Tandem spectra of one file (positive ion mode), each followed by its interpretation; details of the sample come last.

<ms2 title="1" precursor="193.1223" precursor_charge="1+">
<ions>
<pt mass="133.1012" y="100" ion="C10H13+ (loss of C2H4O2)"/>
<pt mass="193.1223" y="21" ion="precursor"/>
<pt mass="147.1168" y="20" ion="C11H15+ (loss of CH2O2)"/>
<pt mass="105.0700" y="14" ion="C8H9+ (loss of C4H8O2)"/>
<pt mass="91.0543" y="12" ion="C7H7+"/>
<pt mass="175.1120" y="9" ion="C12H15O+ (loss of H2O)"/>
<pt mass="131.0855" y="7" ion="C10H11+ (loss of C2H6O2)"/>
<pt mass="119.0856" y="7" ion="C9H11+ (loss of C3H6O2)"/>
<pt mass="151.1117" y="4"/>
<pt mass="107.0853" y="3"/>
<pt mass="93.0700" y="3"/>
<pt mass="137.0600" y="3"/>
<pt mass="81.0699" y="2"/>
<pt mass="151.0759" y="2"/>
</ions>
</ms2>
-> Composition C12H17O2+; not identified further. Possibly formed in the source. RT = 0.1 min

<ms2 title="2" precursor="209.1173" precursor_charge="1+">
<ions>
<pt mass="149.0963" y="100" ion="C10H13O+ (loss of C2H4O2)"/>
<pt mass="131.0857" y="76" ion="C10H11+ (loss of C2H6O3)"/>
<pt mass="209.1169" y="49" ion="precursor"/>
<pt mass="163.1120" y="37" ion="C11H15O+ (loss of CH2O2)"/>
<pt mass="107.0856" y="36" ion="C8H11+"/>
<pt mass="121.1013" y="33" ion="C9H13+ (loss of C3H4O3)"/>
<pt mass="191.1069" y="33" ion="C12H15O2+ (loss of H2O)"/>
<pt mass="145.1014" y="32" ion="C11H13+ (loss of CH2O2 + H2O)"/>
<pt mass="121.0649" y="26" ion="C8H9O+ (loss of C4H8O2)"/>
<pt mass="93.0701" y="21" ion="C7H9+"/>
<pt mass="167.1065" y="19" ion="C10H15O2+ (loss of C2H2O)"/>
<pt mass="135.0805" y="18" ion="C9H11O+ (loss of C3H6O2)"/>
<pt mass="105.0700" y="16" ion="C8H9+"/>
<pt mass="79.0545" y="16" ion="C6H7+"/>
<pt mass="91.0544" y="11" ion="C7H7+"/>
<pt mass="153.0548" y="10" ion="C8H9O3+ (loss of C4H8)"/>
<pt mass="153.0913" y="9" ion="C9H13O2+ (loss of C3H4O)"/>
<pt mass="119.0856" y="8" ion="C9H11+ (loss of C3H6O3)"/>
<pt mass="135.1170" y="8" ion="C10H15+ (loss of C2H2O3)"/>
<pt mass="149.0598" y="6" ion="C9H9O2+ (loss of C3H8O)"/>
<pt mass="107.0494" y="6" ion="C7H7O+"/>
<pt mass="163.0755" y="6" ion="C10H11O2+ (loss of C2H6O)"/>
<pt mass="81.0702" y="6" ion="C6H9+"/>
<pt mass="173.0961" y="6" ion="C12H13O+ (loss of 2 H2O)"/>
<pt mass="95.0856" y="5" ion="C7H11+"/>
<pt mass="97.0649" y="5" ion="C6H9O+"/>
<pt mass="109.0652" y="5" ion="C7H9O+"/>
<pt mass="117.0704" y="5" ion="C9H9+ (loss of C3H8O3)"/>
</ions>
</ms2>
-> Composition C12H17O3+; not identified further. RT = 0.2 min

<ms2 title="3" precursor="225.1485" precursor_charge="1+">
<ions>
<pt mass="151.1119" y="100" ion="C10H15O+ (loss of C3H6O2)"/>
<pt mass="133.1012" y="90" ion="C10H13+ (loss of C3H8O3)"/>
<pt mass="147.1169" y="75" ion="C11H15+ (loss of C2H6O3)"/>
<pt mass="105.0699" y="26" ion="C8H9+"/>
<pt mass="93.0699" y="21" ion="C7H9+"/>
<pt mass="109.0649" y="17" ion="C7H9O+"/>
<pt mass="207.1378" y="17" ion="C13H19O2+ (loss of H2O)"/>
<pt mass="91.0543" y="17" ion="C7H7+"/>
<pt mass="169.0859" y="15" ion="C9H13O3+ (loss of C4H8)"/>
<pt mass="175.1119" y="14" ion="C12H15O+ (loss of CH6O2)"/>
<pt mass="165.0910" y="14" ion="C10H13O2+ (loss of C3H8O)"/>
<pt mass="151.0755" y="13" ion="C9H11O2+ (loss of C4H10O)"/>
<pt mass="119.0855" y="13" ion="C9H11+"/>
<pt mass="225.1479" y="13" ion="precursor"/>
<pt mass="207.1017" y="12"/>
<pt mass="193.1223" y="11" ion="C12H17O2+ (loss of CH4O)"/>
<pt mass="179.1067" y="10" ion="C11H15O2+ (loss of C2H6O)"/>
<pt mass="81.0703" y="8" ion="C6H9+"/>
<pt mass="107.0855" y="8" ion="C8H11+"/>
<pt mass="131.0857" y="8" ion="C10H11+ (loss of C3H10O3)"/>
<pt mass="165.1273" y="7" ion="C11H17O+ (loss of C2H4O2)"/>
<pt mass="137.0603" y="7" ion="C8H9O2+ (loss of C5H12O)"/>
<pt mass="147.0807" y="7" ion="C10H11O+ (loss of C3H10O2)"/>
<pt mass="95.0490" y="7" ion="C6H7O+"/>
<pt mass="109.1013" y="6" ion="C8H13+"/>
<pt mass="79.0544" y="6" ion="C6H7+"/>
<pt mass="123.0803" y="6" ion="C8H11O+"/>
<pt mass="161.0959" y="5" ion="C11H13O+ (loss of C2H8O2)"/>
</ions>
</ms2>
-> C13H21O3+; most likely C13H20O3 as [M+H]+. No structure assigned. RT = 0.2 min.
Possible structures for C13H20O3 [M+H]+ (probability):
- Methyl jasmonate, CCC=CCC1C(=O)CCC1CC(=O)OC (22%)
- none of these (78%)

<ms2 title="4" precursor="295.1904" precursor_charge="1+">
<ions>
<pt mass="221.1175" y="100" ion="C13H17O3+ (loss of C4H10O)"/>
<pt mass="193.1226" y="84" ion="C12H17O2+"/>
<pt mass="267.1958" y="49" ion="C16H27O3+ (loss of CO)"/>
<pt mass="165.0545" y="48" ion="C9H9O3+"/>
<pt mass="239.1282" y="41" ion="C13H19O4+ (loss of C4H8)"/>
<pt mass="179.1065" y="35" ion="C11H15O2+"/>
<pt mass="101.0235" y="33" ion="C4H5O3+"/>
<pt mass="222.1207" y="32"/>
<pt mass="85.0285" y="28" ion="C4H5O2+"/>
<pt mass="137.0596" y="27" ion="C8H9O2+"/>
<pt mass="83.0856" y="25" ion="C6H11+"/>
<pt mass="133.1013" y="24" ion="C10H13+"/>
<pt mass="175.1126" y="23" ion="C12H15O+"/>
<pt mass="295.1904" y="21" ion="precursor"/>
<pt mass="97.1013" y="19" ion="C7H13+"/>
<pt mass="161.0961" y="19" ion="C11H13O+"/>
<pt mass="153.0548" y="17" ion="C8H9O3+"/>
<pt mass="183.0655" y="17" ion="C9H11O4+"/>
<pt mass="162.0994" y="14"/>
<pt mass="249.1852" y="13" ion="C16H25O2+ (loss of CH2O2)"/>
<pt mass="204.1104" y="13"/>
<pt mass="203.1061" y="13"/>
<pt mass="147.1170" y="12" ion="C11H15+"/>
<pt mass="211.1338" y="12" ion="C12H19O3+ (loss of C5H8O)"/>
<pt mass="123.0441" y="11" ion="C7H7O2+"/>
<pt mass="151.1116" y="10" ion="C10H15O+"/>
<pt mass="119.0857" y="10" ion="C9H11+"/>
<pt mass="121.1012" y="10" ion="C9H13+"/>
</ions>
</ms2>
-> Composition C17H27O4+; not identified further. RT = 0.3 min

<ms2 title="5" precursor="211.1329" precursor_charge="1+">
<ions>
<pt mass="133.1012" y="100" ion="C10H13+ (loss of C2H6O3)"/>
<pt mass="151.1118" y="71" ion="C10H15O+ from *C1CCC(=O)C1CC=CCC"/>
<pt mass="193.1224" y="24" ion="C12H17O2+ (loss of H2O)"/>
<pt mass="147.1169" y="24" ion="C11H15+ (loss of CH2O2 + H2O)"/>
<pt mass="155.0703" y="20" ion="C8H11O3+ from *CC1C(=O)CCC1CC(=O)O"/>
<pt mass="211.1328" y="15" ion="precursor"/>
<pt mass="105.0699" y="13" ion="C8H9+"/>
<pt mass="93.0699" y="13" ion="C7H9+"/>
<pt mass="91.0542" y="12" ion="C7H7+"/>
<pt mass="109.0648" y="11" ion="C7H9O+"/>
<pt mass="175.1118" y="10" ion="C12H15O+ (loss of 2 H2O)"/>
<pt mass="137.0597" y="8" ion="C8H9O2+ (loss of C4H10O)"/>
<pt mass="131.0856" y="7" ion="C10H11+ (loss of C2H8O3)"/>
<pt mass="81.0700" y="7" ion="C6H9+"/>
<pt mass="107.0855" y="6" ion="C8H11+"/>
<pt mass="119.0855" y="5" ion="C9H11+ (loss of C3H8O3)"/>
<pt mass="165.1274" y="5" ion="C11H17O+ (loss of CH2O2)"/>
<pt mass="95.0492" y="4" ion="C6H7O+"/>
<pt mass="151.0761" y="4" ion="C9H11O2+ (loss of C3H8O)"/>
<pt mass="85.0649" y="3" ion="C5H9O+"/>
<pt mass="109.1011" y="3" ion="C8H13+"/>
<pt mass="123.1168" y="3" ion="C9H15+ (loss of C3H4O3)"/>
<pt mass="79.0544" y="3" ion="C6H7+"/>
<pt mass="83.0493" y="2" ion="C5H7O+"/>
<pt mass="127.0753" y="2" ion="C7H11O2+ (loss of C5H8O)"/>
<pt mass="149.0961" y="2" ion="C10H13O+ (loss of C2H6O2)"/>
</ions>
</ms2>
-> Neutral formula C12H18O3 ([M+H]+); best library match Jasmonic acid, SMILES CCC=CCC1C(=O)CCC1CC(=O)O. Belongs to Fatty Acyls. RT = 0.3 min

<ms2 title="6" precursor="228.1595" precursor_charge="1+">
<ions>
<pt mass="133.1013" y="100" ion="C10H13+ (loss of C2H9NO3)"/>
<pt mass="151.1119" y="83" ion="C10H15O+ (loss of C2H7NO2)"/>
<pt mass="193.1225" y="45" ion="C12H17O2+ (loss of H2O + NH3)"/>
<pt mass="211.1330" y="40" ion="C12H19O3+ (loss of NH3)"/>
<pt mass="155.0704" y="24" ion="C8H11O3+ (loss of C4H11N)"/>
<pt mass="147.1169" y="22" ion="C11H15+ (loss of CH7NO3)"/>
<pt mass="175.1119" y="13" ion="C12H15O+ (loss of 2 H2O + NH3)"/>
<pt mass="105.0699" y="10" ion="C8H9+"/>
<pt mass="91.0543" y="9" ion="C7H7+"/>
<pt mass="93.0700" y="9" ion="C7H9+"/>
<pt mass="137.0598" y="8"/>
<pt mass="109.0649" y="7" ion="C7H9O+"/>
<pt mass="131.0856" y="7" ion="C10H11+ (loss of C2H11NO3)"/>
<pt mass="107.0857" y="5" ion="C8H11+"/>
<pt mass="165.1272" y="5" ion="C11H17O+ (loss of CH5NO2)"/>
<pt mass="81.0702" y="5" ion="C6H9+"/>
<pt mass="119.0856" y="4" ion="C9H11+"/>
<pt mass="151.0763" y="3"/>
<pt mass="168.1109" y="3"/>
<pt mass="109.1013" y="3"/>
<pt mass="85.0649" y="3"/>
<pt mass="95.0492" y="2"/>
<pt mass="149.0965" y="2"/>
<pt mass="121.1013" y="2"/>
<pt mass="150.0994" y="2"/>
</ions>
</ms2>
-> Composition C12H22NO3+; not identified further. RT = 0.3 min

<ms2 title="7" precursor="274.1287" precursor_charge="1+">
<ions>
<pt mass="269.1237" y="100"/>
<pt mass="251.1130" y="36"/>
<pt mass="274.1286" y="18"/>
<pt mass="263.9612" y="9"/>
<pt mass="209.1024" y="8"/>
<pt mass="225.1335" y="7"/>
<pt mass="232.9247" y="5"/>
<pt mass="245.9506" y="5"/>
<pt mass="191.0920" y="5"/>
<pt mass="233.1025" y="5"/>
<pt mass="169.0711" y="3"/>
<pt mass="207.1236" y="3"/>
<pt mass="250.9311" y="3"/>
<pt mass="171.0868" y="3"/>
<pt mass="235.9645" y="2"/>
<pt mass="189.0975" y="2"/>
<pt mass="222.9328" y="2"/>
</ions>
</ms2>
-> Unassigned. RT = 0.6 min

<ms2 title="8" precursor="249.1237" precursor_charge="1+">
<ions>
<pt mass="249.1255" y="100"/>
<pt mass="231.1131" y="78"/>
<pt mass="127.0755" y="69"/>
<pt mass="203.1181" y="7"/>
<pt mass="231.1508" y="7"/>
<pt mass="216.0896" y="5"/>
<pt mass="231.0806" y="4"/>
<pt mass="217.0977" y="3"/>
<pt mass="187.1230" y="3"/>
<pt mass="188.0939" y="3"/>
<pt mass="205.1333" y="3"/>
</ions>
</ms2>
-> Not annotated. RT = 0.7 min

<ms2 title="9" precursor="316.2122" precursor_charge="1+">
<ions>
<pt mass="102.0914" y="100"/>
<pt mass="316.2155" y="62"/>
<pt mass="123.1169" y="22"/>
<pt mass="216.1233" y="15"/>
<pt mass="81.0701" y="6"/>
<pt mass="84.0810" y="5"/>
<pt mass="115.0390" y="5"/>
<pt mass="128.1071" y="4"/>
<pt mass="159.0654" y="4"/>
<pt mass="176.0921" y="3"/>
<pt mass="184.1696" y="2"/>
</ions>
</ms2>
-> Unassigned. RT = 0.7 min

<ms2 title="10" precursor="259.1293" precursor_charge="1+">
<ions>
<pt mass="259.1281" y="100" ion="precursor"/>
<pt mass="244.1056" y="23" ion="C10H16N2O5+•"/>
<pt mass="184.0844" y="12" ion="C8H12N2O3+•"/>
<pt mass="213.0872" y="7" ion="C9H13N2O4+ (loss of C2H6O)"/>
<pt mass="223.1087" y="4" ion="C11H15N2O3+ (loss of 2 H2O)"/>
<pt mass="114.0915" y="3" ion="C6H12NO+"/>
<pt mass="212.0791" y="3" ion="C9H12N2O4+•"/>
<pt mass="100.1121" y="3" ion="C6H14N+"/>
<pt mass="185.0920" y="3" ion="C8H13N2O3+ (loss of C3H6O2)"/>
<pt mass="170.0814" y="2" ion="C8H12NO3+ (loss of C3H7NO2)"/>
<pt mass="241.1160" y="2"/>
<pt mass="199.1078" y="1" ion="C9H15N2O3+ (loss of C2H4O2)"/>
<pt mass="211.1071" y="1" ion="C10H15N2O3+ (loss of CH4O2)"/>
<pt mass="163.0863" y="1" ion="C9H11N2O+ (loss of C2H8O4)"/>
<pt mass="208.0840" y="1"/>
<pt mass="242.1006" y="1"/>
<pt mass="151.0863" y="1"/>
<pt mass="111.0438" y="1"/>
<pt mass="81.0334" y="1"/>
<pt mass="80.9479" y="1"/>
<pt mass="124.0753" y="1"/>
<pt mass="98.0598" y="1"/>
<pt mass="209.1641" y="1"/>
<pt mass="128.0699" y="1"/>
<pt mass="99.0438" y="1"/>
<pt mass="125.0596" y="1"/>
<pt mass="231.1113" y="1"/>
<pt mass="105.1100" y="1"/>
</ions>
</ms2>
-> C11H19N2O5+; most likely C11H18N2O5 as [M+H]+. No structure assigned. RT = 0.7 min.
Possible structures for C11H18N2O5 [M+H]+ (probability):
- aplysiapalythine C, CN=C1CC(O)(CO)CC(NCC(=O)O)=C1OC (29%)
- COC1=C(NC=C(O)CO)CC(O)(CO)CC1=N (in silico) (6%)
- none of these (65%)

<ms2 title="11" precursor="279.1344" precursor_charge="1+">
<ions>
<pt mass="279.1356" y="100" ion="precursor"/>
<pt mass="261.1236" y="15" ion="C14H17N2O3+ (loss of H2O)"/>
<pt mass="149.0236" y="14" ion="C8H5O3+"/>
<pt mass="147.0918" y="10" ion="C9H11N2+"/>
<pt mass="163.0866" y="6" ion="C9H11N2O+"/>
<pt mass="261.0878" y="5"/>
<pt mass="164.9208" y="4"/>
<pt mass="247.1084" y="4" ion="C13H15N2O3+ (loss of CH4O)"/>
<pt mass="235.1432" y="4"/>
<pt mass="233.1289" y="3" ion="C13H17N2O2+ (loss of CH2O2)"/>
<pt mass="219.1140" y="3" ion="C12H15N2O2+ (loss of C2H4O2)"/>
<pt mass="217.1335" y="3" ion="C13H17N2O+ (loss of CH2O3)"/>
<pt mass="261.1597" y="3"/>
<pt mass="262.1042" y="3"/>
<pt mass="159.0847" y="2"/>
<pt mass="235.1075" y="2" ion="C12H15N2O3+ (loss of C2H4O)"/>
<pt mass="229.0979" y="2" ion="C13H13N2O2+ (loss of CH6O2)"/>
<pt mass="243.1135" y="2" ion="C14H15N2O2+ (loss of 2 H2O)"/>
<pt mass="234.1138" y="2"/>
<pt mass="217.0976" y="2" ion="C12H13N2O2+ (loss of C2H6O2)"/>
<pt mass="247.1445" y="2"/>
<pt mass="127.0390" y="1" ion="C6H7O3+"/>
<pt mass="233.0930" y="1" ion="C12H13N2O3+ (loss of C2H6O)"/>
<pt mass="80.9481" y="1"/>
<pt mass="216.1019" y="1" ion="C13H14NO2+ (loss of CH5NO2)"/>
<pt mass="262.0715" y="1"/>
<pt mass="111.0443" y="1" ion="C6H7O2+"/>
<pt mass="158.0813" y="1" ion="C7H12NO3+"/>
</ions>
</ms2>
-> Composition C14H19N2O4+; not identified further. RT = 0.8 min

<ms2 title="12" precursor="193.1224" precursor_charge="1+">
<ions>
<pt mass="133.1013" y="100" ion="C10H13+ (loss of C2H4O2)"/>
<pt mass="147.0475" y="55"/>
<pt mass="84.0571" y="37"/>
<pt mass="147.1172" y="20" ion="C11H15+ (loss of CH2O2)"/>
<pt mass="105.0702" y="16" ion="C8H9+ (loss of C4H8O2)"/>
<pt mass="193.1217" y="15" ion="precursor"/>
<pt mass="161.0266" y="13"/>
<pt mass="97.0285" y="13" ion="C5H5O2+ (loss of C7H12)"/>
<pt mass="91.0544" y="12" ion="C7H7+"/>
<pt mass="119.0855" y="11" ion="C9H11+ (loss of C3H6O2)"/>
<pt mass="175.1117" y="10" ion="C12H15O+ (loss of H2O)"/>
<pt mass="131.0857" y="6" ion="C10H11+ (loss of C2H6O2)"/>
<pt mass="151.1113" y="6" ion="C10H15O+ (loss of C2H2O)"/>
<pt mass="109.0649" y="5" ion="C7H9O+ (loss of C5H8O)"/>
<pt mass="175.0871" y="5"/>
<pt mass="147.0805" y="4" ion="C10H11O+ (loss of C2H6O)"/>
<pt mass="87.0442" y="4" ion="C4H7O2+"/>
<pt mass="143.0163" y="4"/>
<pt mass="85.0286" y="4" ion="C4H5O2+"/>
<pt mass="83.0494" y="4" ion="C5H7O+"/>
<pt mass="175.0751" y="4"/>
<pt mass="99.0443" y="4"/>
<pt mass="151.0753" y="4"/>
<pt mass="93.0699" y="4"/>
<pt mass="133.0647" y="4"/>
<pt mass="87.0265" y="3"/>
<pt mass="123.0802" y="3"/>
<pt mass="79.0545" y="3"/>
</ions>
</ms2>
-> Composition C12H17O2+; not identified further. Possibly formed in the source. RT = 0.8 min

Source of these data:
Source given for the study: Ocean Environmental Samples
Instrument: Q Exactive
Run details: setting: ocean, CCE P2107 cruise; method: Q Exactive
Study: 220420 CCEP2107JA EnvMetabOrbi
